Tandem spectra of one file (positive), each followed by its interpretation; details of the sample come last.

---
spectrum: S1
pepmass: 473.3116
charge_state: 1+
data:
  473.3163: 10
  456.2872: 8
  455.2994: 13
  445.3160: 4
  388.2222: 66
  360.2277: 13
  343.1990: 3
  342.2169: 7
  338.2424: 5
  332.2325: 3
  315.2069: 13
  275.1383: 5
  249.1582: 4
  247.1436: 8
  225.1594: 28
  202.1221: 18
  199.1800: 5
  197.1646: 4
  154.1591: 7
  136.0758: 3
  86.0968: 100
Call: Ion C26H41N4O4+, likely [M+H]+ of C26H40N4O4; structure open. Eluted at 304 s.
Peaks: 473.3163 C26H41N4O4+ (precursor) | 445.3160 C25H41N4O3+ | 388.2222 C21H30N3O4+ | 360.2277 C20H30N3O3+ | 342.2169 C20H28N3O2+ | 315.2069 C19H27N2O2+ | 275.1383 C15H19N2O3+ | 247.1436 C14H19N2O2+ | 225.1594 C12H21N2O2+ | 202.1221 C13H16NO+ | 199.1800 C11H23N2O+ | 197.1646 C11H21N2O+ | 154.1591 C10H20N+ | 86.0968 C5H12N+

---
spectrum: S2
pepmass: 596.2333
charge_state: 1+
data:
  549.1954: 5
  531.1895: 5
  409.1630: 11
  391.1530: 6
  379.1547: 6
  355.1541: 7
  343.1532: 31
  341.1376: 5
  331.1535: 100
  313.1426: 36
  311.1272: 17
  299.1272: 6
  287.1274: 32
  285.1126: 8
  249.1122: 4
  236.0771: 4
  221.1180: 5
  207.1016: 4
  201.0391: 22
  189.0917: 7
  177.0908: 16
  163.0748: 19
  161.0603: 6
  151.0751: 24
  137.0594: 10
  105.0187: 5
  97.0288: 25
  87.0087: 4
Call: Ion C28H38NO13+, likely [M+NH4]+ of C28H34O13; structure open. Likely class: 2-arylbenzofuran flavonoids. Eluted at 309 s.
Peaks: 549.1954 C27H33O12+ | 355.1541 C21H23O5+ | 343.1532 C20H23O5+ | 341.1376 C20H21O5+ | 331.1535 C19H23O5+ | 313.1426 C19H21O4+ | 311.1272 C19H19O4+ | 299.1272 C18H19O4+ | 287.1274 C17H19O4+ | 285.1126 C17H17O4+ | 236.0771 C8H14NO7+ | 221.1180 C13H17O3+ | 207.1016 C12H15O3+ | 201.0391 C8H9O6+ | 189.0917 C12H13O2+ | 177.0908 C11H13O2+ | 163.0748 C10H11O2+ | 161.0603 C10H9O2+ | 151.0751 C9H11O2+ | 137.0594 C8H9O2+ | 105.0187 C3H5O4+ | 97.0288 C5H5O2+

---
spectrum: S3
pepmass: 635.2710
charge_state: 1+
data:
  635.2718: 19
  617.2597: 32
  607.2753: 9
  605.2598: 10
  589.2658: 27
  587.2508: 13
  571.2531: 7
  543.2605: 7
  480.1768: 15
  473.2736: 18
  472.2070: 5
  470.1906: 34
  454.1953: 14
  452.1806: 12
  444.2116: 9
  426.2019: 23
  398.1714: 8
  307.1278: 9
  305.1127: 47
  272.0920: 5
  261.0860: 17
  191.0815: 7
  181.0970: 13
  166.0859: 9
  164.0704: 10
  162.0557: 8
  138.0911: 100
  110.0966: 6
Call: Ion C33H39N4O9+, likely [M+H]+ of C33H38N4O9; structure open. Likely class: Tetrapyrroles and derivatives. Eluted at 292 s.
Peaks: 635.2718 C33H39N4O9+ (precursor) | 617.2597 C33H37N4O8+ | 607.2753 C32H39N4O8+ | 605.2598 C32H37N4O8+ | 589.2658 C32H37N4O7+ | 587.2508 C32H35N4O7+ | 543.2605 C31H35N4O5+ | 480.1768 C25H26N3O7+ | 472.2070 C24H30N3O7+ | 470.1906 C24H28N3O7+ | 454.1953 C21H30N2O9+• | 452.1806 C24H26N3O6+ | 444.2116 C23H30N3O6+ | 426.2019 C23H28N3O5+ | 398.1714 C21H24N3O5+ | 307.1278 C15H19N2O5+ | 305.1127 C15H17N2O5+ | 272.0920 C15H14NO4+ | 261.0860 C13H13N2O4+ | 191.0815 C10H11N2O2+ | 181.0970 C9H13N2O2+ | 166.0859 C9H12NO2+ | 164.0704 C9H10NO2+ | 162.0557 C9H8NO2+ | 138.0911 C8H12NO+ | 110.0966 C7H12N+

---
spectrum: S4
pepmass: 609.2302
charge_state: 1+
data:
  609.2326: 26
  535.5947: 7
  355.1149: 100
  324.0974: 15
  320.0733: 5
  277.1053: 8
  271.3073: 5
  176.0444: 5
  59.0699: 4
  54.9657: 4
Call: Ion C31H38NaO11+, likely [M+Na]+ of C31H38O11; structure open. Eluted at 286 s.
Peaks: 609.2326 C31H38NaO11+ (precursor) | 355.1149 C18H20NaO6+ | 324.0974 C17H17NaO5+• | 277.1053 C13H18NaO5+

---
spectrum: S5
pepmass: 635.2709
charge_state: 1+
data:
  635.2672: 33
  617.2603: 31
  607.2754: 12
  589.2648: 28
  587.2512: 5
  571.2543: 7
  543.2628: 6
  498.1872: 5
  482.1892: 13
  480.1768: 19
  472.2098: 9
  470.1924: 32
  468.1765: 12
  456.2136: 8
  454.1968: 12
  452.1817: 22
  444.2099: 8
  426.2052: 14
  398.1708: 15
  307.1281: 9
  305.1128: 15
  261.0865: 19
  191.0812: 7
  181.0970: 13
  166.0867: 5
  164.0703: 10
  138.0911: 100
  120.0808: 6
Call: Ion C33H39N4O9+, likely [M+H]+ of C33H38N4O9; structure open. Likely class: Tetrapyrroles and derivatives. Eluted at 297 s.
Peaks: 635.2672 C33H39N4O9+ (precursor) | 617.2603 C33H37N4O8+ | 607.2754 C32H39N4O8+ | 589.2648 C32H37N4O7+ | 587.2512 C32H35N4O7+ | 571.2543 C32H35N4O6+ | 498.1872 C25H28N3O8+ | 480.1768 C25H26N3O7+ | 470.1924 C24H28N3O7+ | 468.1765 C24H26N3O7+ | 456.2136 C24H30N3O6+ | 454.1968 C24H28N3O6+ | 452.1817 C24H26N3O6+ | 398.1708 C21H24N3O5+ | 307.1281 C15H19N2O5+ | 305.1128 C15H17N2O5+ | 261.0865 C13H13N2O4+ | 191.0812 C10H11N2O2+ | 181.0970 C9H13N2O2+ | 166.0867 C9H12NO2+ | 164.0703 C9H10NO2+ | 138.0911 C8H12NO+ | 120.0808 C8H10N+

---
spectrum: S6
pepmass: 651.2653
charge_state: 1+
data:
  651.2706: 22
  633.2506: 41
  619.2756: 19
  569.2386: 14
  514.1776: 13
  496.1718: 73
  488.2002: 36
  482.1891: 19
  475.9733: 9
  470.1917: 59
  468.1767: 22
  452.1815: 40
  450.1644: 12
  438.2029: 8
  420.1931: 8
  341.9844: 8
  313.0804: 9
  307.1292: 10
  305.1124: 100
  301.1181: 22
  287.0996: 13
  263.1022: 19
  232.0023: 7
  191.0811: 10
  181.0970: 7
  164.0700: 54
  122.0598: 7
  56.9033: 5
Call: Ion C33H39N4O10+, likely [M+H]+ of C33H38N4O10; structure open. Eluted at 300 s.
Peaks: 651.2706 C33H39N4O10+ (precursor) | 496.1718 C25H26N3O8+ | 482.1891 C22H30N2O10+• | 470.1917 C24H28N3O7+ | 468.1767 C24H26N3O7+ | 452.1815 C24H26N3O6+ | 450.1644 C24H24N3O6+ | 438.2029 C24H28N3O5+ | 307.1292 C15H19N2O5+ | 305.1124 C15H17N2O5+ | 301.1181 C16H17N2O4+ | 287.0996 C12H17NO7+• | 263.1022 C13H15N2O4+ | 191.0811 C10H11N2O2+ | 181.0970 C9H13N2O2+ | 164.0700 C9H10NO2+ | 122.0598 C7H8NO+

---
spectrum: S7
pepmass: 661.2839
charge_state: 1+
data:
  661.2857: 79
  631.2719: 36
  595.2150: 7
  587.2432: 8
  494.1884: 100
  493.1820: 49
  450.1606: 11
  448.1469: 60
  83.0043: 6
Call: Ion C37H35F2N8O2+; neutral C37H34F2N8O2, RDBE 24; structure open. Eluted at 295 s.
Peaks: 661.2857 C37H35F2N8O2+ (precursor) | 631.2719 C36H33F2N8O+ | 595.2150 C35H25F2N8+ | 494.1884 C28H22F2N7+

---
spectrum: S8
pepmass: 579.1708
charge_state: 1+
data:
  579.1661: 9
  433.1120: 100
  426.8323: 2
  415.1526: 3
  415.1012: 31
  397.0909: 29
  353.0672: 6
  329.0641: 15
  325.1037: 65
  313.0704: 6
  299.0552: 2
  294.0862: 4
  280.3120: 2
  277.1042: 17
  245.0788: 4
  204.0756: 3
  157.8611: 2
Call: Ion C27H31O14+, likely [M+H]+ of C27H30O14; structure open. Likely class: Flavonoids. Eluted at 295 s.
Peaks: 579.1661 C27H31O14+ (precursor) | 433.1120 C21H21O10+ | 415.1012 C21H19O9+ | 397.0909 C21H17O8+ | 313.0704 C17H13O6+

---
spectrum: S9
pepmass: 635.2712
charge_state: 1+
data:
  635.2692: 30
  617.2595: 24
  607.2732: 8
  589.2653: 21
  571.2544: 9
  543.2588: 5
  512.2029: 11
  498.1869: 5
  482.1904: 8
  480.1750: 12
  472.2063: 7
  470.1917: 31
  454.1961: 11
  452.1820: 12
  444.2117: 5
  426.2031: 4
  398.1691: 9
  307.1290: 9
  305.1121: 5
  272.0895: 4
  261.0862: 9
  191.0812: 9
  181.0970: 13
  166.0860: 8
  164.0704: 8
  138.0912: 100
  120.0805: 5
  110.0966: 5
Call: Ion C33H39N4O9+, likely [M+H]+ of C33H38N4O9; structure open. Likely class: Tetrapyrroles and derivatives. Eluted at 301 s.
Peaks: 635.2692 C33H39N4O9+ (precursor) | 617.2595 C33H37N4O8+ | 589.2653 C32H37N4O7+ | 571.2544 C32H35N4O6+ | 512.2029 C26H30N3O8+ | 498.1869 C25H28N3O8+ | 480.1750 C25H26N3O7+ | 472.2063 C24H30N3O7+ | 470.1917 C24H28N3O7+ | 454.1961 C24H28N3O6+ | 452.1820 C24H26N3O6+ | 444.2117 C23H30N3O6+ | 426.2031 C23H28N3O5+ | 307.1290 C15H19N2O5+ | 261.0862 C13H13N2O4+ | 191.0812 C10H11N2O2+ | 181.0970 C9H13N2O2+ | 166.0860 C9H12NO2+ | 164.0704 C9H10NO2+ | 138.0912 C8H12NO+ | 120.0805 C8H10N+ | 110.0966 C7H12N+

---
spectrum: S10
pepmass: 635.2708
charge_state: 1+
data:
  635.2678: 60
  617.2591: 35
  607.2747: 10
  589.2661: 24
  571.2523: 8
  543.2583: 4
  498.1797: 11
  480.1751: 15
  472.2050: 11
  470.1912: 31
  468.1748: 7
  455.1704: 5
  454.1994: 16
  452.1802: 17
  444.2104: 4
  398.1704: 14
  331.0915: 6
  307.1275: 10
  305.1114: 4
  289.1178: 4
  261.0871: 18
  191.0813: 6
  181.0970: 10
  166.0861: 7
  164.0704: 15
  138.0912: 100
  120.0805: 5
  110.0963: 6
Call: Ion C33H39N4O9+, likely [M+H]+ of C33H38N4O9; structure open. Likely class: Tetrapyrroles and derivatives. Eluted at 300 s.
Peaks: 635.2678 C33H39N4O9+ (precursor) | 617.2591 C33H37N4O8+ | 607.2747 C32H39N4O8+ | 589.2661 C32H37N4O7+ | 498.1797 C29H26N2O6+• | 480.1751 C25H26N3O7+ | 470.1912 C24H28N3O7+ | 452.1802 C24H26N3O6+ | 398.1704 C21H24N3O5+ | 331.0915 C16H15N2O6+ | 261.0871 C13H13N2O4+ | 191.0813 C10H11N2O2+ | 181.0970 C9H13N2O2+ | 166.0861 C9H12NO2+ | 164.0704 C9H10NO2+ | 138.0912 C8H12NO+ | 120.0805 C8H10N+ | 110.0963 C7H12N+

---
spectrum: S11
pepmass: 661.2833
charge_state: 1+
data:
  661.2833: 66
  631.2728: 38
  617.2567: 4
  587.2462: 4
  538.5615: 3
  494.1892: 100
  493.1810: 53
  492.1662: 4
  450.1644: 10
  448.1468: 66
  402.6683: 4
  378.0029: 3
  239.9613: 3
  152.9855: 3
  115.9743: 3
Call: No annotation. Eluted at 290 s.

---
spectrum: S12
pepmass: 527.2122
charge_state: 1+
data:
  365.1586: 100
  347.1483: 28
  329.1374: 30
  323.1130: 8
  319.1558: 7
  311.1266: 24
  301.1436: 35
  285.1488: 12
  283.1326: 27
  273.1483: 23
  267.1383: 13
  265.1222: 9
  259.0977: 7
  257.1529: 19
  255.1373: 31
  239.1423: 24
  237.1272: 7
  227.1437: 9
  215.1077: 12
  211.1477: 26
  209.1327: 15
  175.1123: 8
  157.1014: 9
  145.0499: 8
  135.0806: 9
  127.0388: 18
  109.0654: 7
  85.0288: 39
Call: Ion C25H35O12+, likely [M+H]+ of C25H34O12; structure open. Eluted at 300 s.
Peaks: 365.1586 C19H25O7+ | 347.1483 C19H23O6+ | 329.1374 C19H21O5+ | 323.1130 C16H19O7+ | 301.1436 C18H21O4+ | 285.1488 C18H21O3+ | 283.1326 C18H19O3+ | 273.1483 C17H21O3+ | 267.1383 C18H19O2+ | 265.1222 C18H17O2+ | 257.1529 C17H21O2+ | 255.1373 C17H19O2+ | 239.1423 C17H19O+ | 237.1272 C17H17O+ | 227.1437 C16H19O+ | 211.1477 C16H19+ | 209.1327 C16H17+ | 175.1123 C12H15O+ | 157.1014 C12H13+ | 145.0499 C6H9O4+ | 135.0806 C9H11O+ | 127.0388 C6H7O3+ | 109.0654 C7H9O+ | 85.0288 C4H5O2+

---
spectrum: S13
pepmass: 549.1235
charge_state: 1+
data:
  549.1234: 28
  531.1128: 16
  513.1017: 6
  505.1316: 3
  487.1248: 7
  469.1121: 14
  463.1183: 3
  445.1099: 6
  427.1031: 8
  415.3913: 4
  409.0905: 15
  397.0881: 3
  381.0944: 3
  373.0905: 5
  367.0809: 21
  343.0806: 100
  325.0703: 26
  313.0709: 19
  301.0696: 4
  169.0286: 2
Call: Ion C25H25O14+, likely [M+H]+ of C25H24O14; structure open. Likely class: Flavonoids. Eluted at 286 s.
Peaks: 549.1234 C25H25O14+ (precursor) | 531.1128 C25H23O13+ | 513.1017 C25H21O12+ | 487.1248 C24H23O11+ | 469.1121 C24H21O10+ | 427.1031 C22H19O9+ | 409.0905 C22H17O8+ | 367.0809 C20H15O7+ | 343.0806 C18H15O7+ | 325.0703 C18H13O6+ | 313.0709 C17H13O6+ | 301.0696 C16H13O6+

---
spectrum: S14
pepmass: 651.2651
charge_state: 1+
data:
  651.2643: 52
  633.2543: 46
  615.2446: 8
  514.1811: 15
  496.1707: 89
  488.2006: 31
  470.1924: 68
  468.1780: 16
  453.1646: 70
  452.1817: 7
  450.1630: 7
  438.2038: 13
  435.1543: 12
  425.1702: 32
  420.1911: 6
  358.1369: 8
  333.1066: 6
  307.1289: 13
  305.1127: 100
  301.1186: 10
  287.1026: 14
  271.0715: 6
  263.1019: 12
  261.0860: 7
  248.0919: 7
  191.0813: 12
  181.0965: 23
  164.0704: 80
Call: Ion C33H39N4O10+, likely [M+H]+ of C33H38N4O10; structure open. Eluted at 308 s.
Peaks: 651.2643 C33H39N4O10+ (precursor) | 633.2543 C33H37N4O9+ | 615.2446 C33H35N4O8+ | 514.1811 C25H28N3O9+ | 496.1707 C25H26N3O8+ | 470.1924 C24H28N3O7+ | 453.1646 C24H25N2O7+ | 452.1817 C24H26N3O6+ | 435.1543 C24H23N2O6+ | 425.1702 C23H25N2O6+ | 420.1911 C24H26N3O4+ | 307.1289 C15H19N2O5+ | 305.1127 C15H17N2O5+ | 301.1186 C16H17N2O4+ | 287.1026 C15H15N2O4+ | 271.0715 C14H11N2O4+ | 263.1019 C13H15N2O4+ | 261.0860 C13H13N2O4+ | 248.0919 C13H14NO4+ | 191.0813 C10H11N2O2+ | 181.0965 C9H13N2O2+ | 164.0704 C9H10NO2+

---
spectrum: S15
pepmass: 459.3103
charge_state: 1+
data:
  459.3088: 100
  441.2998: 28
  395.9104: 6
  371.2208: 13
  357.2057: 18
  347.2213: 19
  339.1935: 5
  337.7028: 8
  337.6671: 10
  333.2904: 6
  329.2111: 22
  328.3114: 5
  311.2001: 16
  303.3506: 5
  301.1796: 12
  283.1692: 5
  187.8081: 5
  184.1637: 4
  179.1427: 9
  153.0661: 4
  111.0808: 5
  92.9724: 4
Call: Ion formula C28H43O5+; adduct and structure open. Eluted at 286 s.
Peaks: 459.3088 C28H43O5+ (precursor) | 441.2998 C28H41O4+ | 371.2208 C23H31O4+ | 357.2057 C22H29O4+ | 347.2213 C21H31O4+ | 329.2111 C21H29O3+ | 328.3114 C24H40+• | 311.2001 C21H27O2+ | 301.1796 C19H25O3+ | 283.1692 C19H23O2+ | 179.1427 C12H19O+ | 111.0808 C7H11O+

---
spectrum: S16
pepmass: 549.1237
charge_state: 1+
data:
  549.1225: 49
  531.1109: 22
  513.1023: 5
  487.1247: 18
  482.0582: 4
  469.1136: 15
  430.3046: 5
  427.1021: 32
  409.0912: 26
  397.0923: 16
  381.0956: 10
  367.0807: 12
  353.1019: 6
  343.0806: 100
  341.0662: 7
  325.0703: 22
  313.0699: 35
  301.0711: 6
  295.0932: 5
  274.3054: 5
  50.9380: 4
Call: Ion C25H25O14+, likely [M+H]+ of C25H24O14; structure open. Likely class: Flavonoids. Eluted at 287 s.
Peaks: 549.1225 C25H25O14+ (precursor) | 513.1023 C25H21O12+ | 487.1247 C24H23O11+ | 469.1136 C24H21O10+ | 427.1021 C22H19O9+ | 409.0912 C22H17O8+ | 397.0923 C21H17O8+ | 381.0956 C21H17O7+ | 367.0807 C20H15O7+ | 353.1019 C20H17O6+ | 343.0806 C18H15O7+ | 341.0662 C18H13O7+ | 325.0703 C18H13O6+ | 313.0699 C17H13O6+ | 301.0711 C16H13O6+

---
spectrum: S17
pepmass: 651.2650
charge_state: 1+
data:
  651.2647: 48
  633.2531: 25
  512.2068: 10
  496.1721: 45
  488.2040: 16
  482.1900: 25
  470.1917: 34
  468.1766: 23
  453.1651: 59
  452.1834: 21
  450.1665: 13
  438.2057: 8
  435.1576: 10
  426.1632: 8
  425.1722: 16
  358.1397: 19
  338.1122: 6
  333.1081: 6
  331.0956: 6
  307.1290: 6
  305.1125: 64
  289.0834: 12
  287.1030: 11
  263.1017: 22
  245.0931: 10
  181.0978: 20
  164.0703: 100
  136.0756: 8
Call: Ion C33H39N4O10+, likely [M+H]+ of C33H38N4O10; structure open. Eluted at 297 s.
Peaks: 651.2647 C33H39N4O10+ (precursor) | 512.2068 C31H30NO6+ | 496.1721 C25H26N3O8+ | 482.1900 C22H30N2O10+• | 470.1917 C24H28N3O7+ | 468.1766 C24H26N3O7+ | 453.1651 C24H25N2O7+ | 450.1665 C24H24N3O6+ | 438.2057 C29H28NO3+ | 425.1722 C26H23N3O3+• | 358.1397 C18H20N3O5+ | 333.1081 C16H17N2O6+ | 331.0956 C21H15O4+ | 307.1290 C15H19N2O5+ | 305.1125 C15H17N2O5+ | 287.1030 C15H15N2O4+ | 263.1017 C13H15N2O4+ | 181.0978 C9H13N2O2+ | 164.0703 C9H10NO2+ | 136.0756 C8H10NO+

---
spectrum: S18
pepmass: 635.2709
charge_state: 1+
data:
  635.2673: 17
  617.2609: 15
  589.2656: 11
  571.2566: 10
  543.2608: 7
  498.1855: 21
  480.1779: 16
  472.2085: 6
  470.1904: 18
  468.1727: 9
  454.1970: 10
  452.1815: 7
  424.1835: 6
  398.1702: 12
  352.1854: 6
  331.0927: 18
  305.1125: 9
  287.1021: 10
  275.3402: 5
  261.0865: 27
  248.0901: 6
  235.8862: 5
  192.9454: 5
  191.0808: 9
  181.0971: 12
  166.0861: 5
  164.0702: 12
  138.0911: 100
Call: Ion C33H39N4O9+, likely [M+H]+ of C33H38N4O9; structure open. Likely class: Tetrapyrroles and derivatives. Eluted at 291 s.
Peaks: 635.2673 C33H39N4O9+ (precursor) | 617.2609 C33H37N4O8+ | 589.2656 C32H37N4O7+ | 571.2566 C32H35N4O6+ | 543.2608 C31H35N4O5+ | 498.1855 C25H28N3O8+ | 472.2085 C24H30N3O7+ | 454.1970 C24H28N3O6+ | 452.1815 C24H26N3O6+ | 398.1702 C21H24N3O5+ | 331.0927 C16H15N2O6+ | 305.1125 C15H17N2O5+ | 287.1021 C15H15N2O4+ | 261.0865 C13H13N2O4+ | 191.0808 C10H11N2O2+ | 181.0971 C9H13N2O2+ | 166.0861 C9H12NO2+ | 164.0702 C9H10NO2+ | 138.0911 C8H12NO+

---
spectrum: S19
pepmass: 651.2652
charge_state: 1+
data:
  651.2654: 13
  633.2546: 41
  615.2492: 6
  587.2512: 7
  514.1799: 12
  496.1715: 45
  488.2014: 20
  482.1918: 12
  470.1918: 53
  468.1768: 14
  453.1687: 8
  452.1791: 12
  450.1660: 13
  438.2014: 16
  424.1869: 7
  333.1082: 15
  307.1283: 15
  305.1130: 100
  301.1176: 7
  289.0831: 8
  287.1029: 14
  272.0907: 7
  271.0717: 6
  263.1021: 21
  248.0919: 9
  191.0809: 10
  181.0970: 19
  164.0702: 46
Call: Ion C33H39N4O10+, likely [M+H]+ of C33H38N4O10; structure open. Eluted at 298 s.
Peaks: 651.2654 C33H39N4O10+ (precursor) | 633.2546 C33H37N4O9+ | 587.2512 C32H35N4O7+ | 496.1715 C25H26N3O8+ | 488.2014 C24H30N3O8+ | 482.1918 C25H28N3O7+ | 470.1918 C24H28N3O7+ | 468.1768 C24H26N3O7+ | 453.1687 C29H25O5+ | 452.1791 C21H28N2O9+• | 450.1660 C24H24N3O6+ | 438.2014 C24H28N3O5+ | 424.1869 C23H26N3O5+ | 333.1082 C16H17N2O6+ | 307.1283 C15H19N2O5+ | 305.1130 C15H17N2O5+ | 301.1176 C16H17N2O4+ | 287.1029 C15H15N2O4+ | 271.0717 C14H11N2O4+ | 263.1021 C13H15N2O4+ | 248.0919 C13H14NO4+ | 191.0809 C10H11N2O2+ | 181.0970 C9H13N2O2+ | 164.0702 C9H10NO2+

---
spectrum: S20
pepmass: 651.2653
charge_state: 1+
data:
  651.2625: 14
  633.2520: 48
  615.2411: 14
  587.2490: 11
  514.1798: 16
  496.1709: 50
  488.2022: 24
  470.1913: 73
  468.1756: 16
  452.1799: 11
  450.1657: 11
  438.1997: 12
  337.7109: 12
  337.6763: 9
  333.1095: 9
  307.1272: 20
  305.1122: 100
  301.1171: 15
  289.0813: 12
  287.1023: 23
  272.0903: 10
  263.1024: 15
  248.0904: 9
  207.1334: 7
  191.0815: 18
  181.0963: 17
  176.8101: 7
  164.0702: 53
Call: Ion C33H39N4O10+, likely [M+H]+ of C33H38N4O10; structure open. Eluted at 290 s.
Peaks: 651.2625 C33H39N4O10+ (precursor) | 587.2490 C32H35N4O7+ | 496.1709 C25H26N3O8+ | 488.2022 C24H30N3O8+ | 470.1913 C24H28N3O7+ | 468.1756 C24H26N3O7+ | 452.1799 C21H28N2O9+• | 450.1657 C24H24N3O6+ | 438.1997 C21H30N2O8+• | 305.1122 C15H17N2O5+ | 289.0813 C14H13N2O5+ | 287.1023 C15H15N2O4+ | 263.1024 C13H15N2O4+ | 207.1334 C8H19N2O4+ | 191.0815 C10H11N2O2+ | 181.0963 C9H13N2O2+ | 164.0702 C9H10NO2+

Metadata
Sample origin: Podocarpus macrophyllus
Mass spectrometer: Orbitrap Fusion
Material: flower
Setting: botanical garden, adult live plants
Study: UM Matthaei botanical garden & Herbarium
